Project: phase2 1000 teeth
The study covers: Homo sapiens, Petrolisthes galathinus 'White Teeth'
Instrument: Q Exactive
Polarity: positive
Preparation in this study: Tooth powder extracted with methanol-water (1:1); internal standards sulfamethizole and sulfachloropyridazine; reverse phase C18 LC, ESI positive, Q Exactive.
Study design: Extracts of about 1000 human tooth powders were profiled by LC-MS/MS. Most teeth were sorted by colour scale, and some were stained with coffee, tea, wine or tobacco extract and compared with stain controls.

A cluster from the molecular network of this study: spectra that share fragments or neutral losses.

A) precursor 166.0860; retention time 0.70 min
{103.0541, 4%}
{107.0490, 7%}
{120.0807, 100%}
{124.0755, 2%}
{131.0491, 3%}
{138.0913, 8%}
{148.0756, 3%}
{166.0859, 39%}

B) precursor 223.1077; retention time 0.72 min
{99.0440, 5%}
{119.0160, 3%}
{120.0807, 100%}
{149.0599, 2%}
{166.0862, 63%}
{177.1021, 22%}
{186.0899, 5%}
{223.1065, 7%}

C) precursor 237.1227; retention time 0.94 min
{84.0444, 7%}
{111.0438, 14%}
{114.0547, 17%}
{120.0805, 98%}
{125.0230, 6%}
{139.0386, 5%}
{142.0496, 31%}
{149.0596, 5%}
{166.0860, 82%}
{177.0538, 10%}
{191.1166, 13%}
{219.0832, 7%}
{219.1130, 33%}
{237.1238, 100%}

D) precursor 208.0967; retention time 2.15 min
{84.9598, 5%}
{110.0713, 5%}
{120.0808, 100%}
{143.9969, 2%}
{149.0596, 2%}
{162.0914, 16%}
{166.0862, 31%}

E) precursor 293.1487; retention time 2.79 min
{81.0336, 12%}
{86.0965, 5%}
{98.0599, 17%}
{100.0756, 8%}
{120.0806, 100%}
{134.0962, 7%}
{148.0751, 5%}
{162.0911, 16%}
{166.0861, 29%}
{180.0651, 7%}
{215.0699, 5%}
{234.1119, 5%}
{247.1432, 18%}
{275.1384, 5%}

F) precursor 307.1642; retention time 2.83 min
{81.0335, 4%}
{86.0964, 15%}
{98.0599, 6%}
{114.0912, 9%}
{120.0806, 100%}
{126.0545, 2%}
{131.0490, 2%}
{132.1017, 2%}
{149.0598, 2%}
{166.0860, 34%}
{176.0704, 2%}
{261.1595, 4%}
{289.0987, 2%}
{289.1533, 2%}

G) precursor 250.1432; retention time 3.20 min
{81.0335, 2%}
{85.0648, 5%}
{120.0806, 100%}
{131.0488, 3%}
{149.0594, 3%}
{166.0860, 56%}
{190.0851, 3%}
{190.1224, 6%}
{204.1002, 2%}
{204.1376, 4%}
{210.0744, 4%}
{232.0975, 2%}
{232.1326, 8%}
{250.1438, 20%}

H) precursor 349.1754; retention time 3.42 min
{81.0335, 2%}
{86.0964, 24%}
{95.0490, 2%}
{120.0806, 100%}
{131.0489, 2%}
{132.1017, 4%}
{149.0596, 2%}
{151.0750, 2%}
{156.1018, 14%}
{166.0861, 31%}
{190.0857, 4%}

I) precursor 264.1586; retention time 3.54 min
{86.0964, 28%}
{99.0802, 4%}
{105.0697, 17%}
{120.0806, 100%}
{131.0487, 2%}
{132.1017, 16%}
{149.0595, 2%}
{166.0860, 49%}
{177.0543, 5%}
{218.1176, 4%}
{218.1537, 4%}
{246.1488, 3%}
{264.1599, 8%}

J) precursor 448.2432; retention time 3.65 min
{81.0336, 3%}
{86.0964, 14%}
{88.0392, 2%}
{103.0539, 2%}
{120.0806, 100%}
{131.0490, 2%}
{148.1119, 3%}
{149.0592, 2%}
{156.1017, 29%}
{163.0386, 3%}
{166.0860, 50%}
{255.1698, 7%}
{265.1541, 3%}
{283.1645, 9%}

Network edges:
D to B: +15.0109, +HN
D to G: +42.0464, +C3H6
D to F: +99.0674, +C5H9NO
A to D: +42.0107, +C2H2O
B to C: +14.0151, +CH2
G to I: +14.0155, +CH2
G to J: +198.1000, +C9H14N2O3
F to H: +42.0113, +C2H2O
E to F: +14.0154, +CH2

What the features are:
D: N-acetylphenylalanine, C11H13NO3, [M+H]+, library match (level 2). SMILES CC(=O)NC(Cc1ccccc1)C(=O)O. Belongs to Organic acids and derivatives / Carboxylic acids and derivatives.
B: [M+H]+ of Glycyl-L-phenylalanine (C11H14N2O3); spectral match. NCC(=O)NC(Cc1ccccc1)C(=O)O
G: The ion is C14H20NO3+. Class: Carboxylic acids and derivatives. Confidence 1.00.
F: Ion C16H23N2O4+, likely [M+H]+ of C16H22N2O4; structure open. Class: Carboxylic acids and derivatives. Confidence 0.89.
A: The ion is C9H12NO2+. Class: Carboxylic acids and derivatives. Possibly formed in the source.
C: Ion C12H17N2O3+, likely [M+H]+ of C12H16N2O3; structure open. Confidence 0.97.
I: Ion C15H22NO3+, likely [M+H]+ of C15H21NO3; structure open.
J: Ion C23H34N3O6+, likely [M+H]+ of C23H33N3O6; structure open. Class: Carboxylic acids and derivatives.
H: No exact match. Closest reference: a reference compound, CCCC=CC(=O)NC(Cc1ccccc1)C(=O)O ([M+H]+ 262.1438), shifted by +87.0320 (+C3H5NO2). So [M+H]+ of C18H24N2O5. The formula is firmer than the structure.
E: Ion C15H21N2O4+, likely [M+H]+ of C15H20N2O4; structure open.
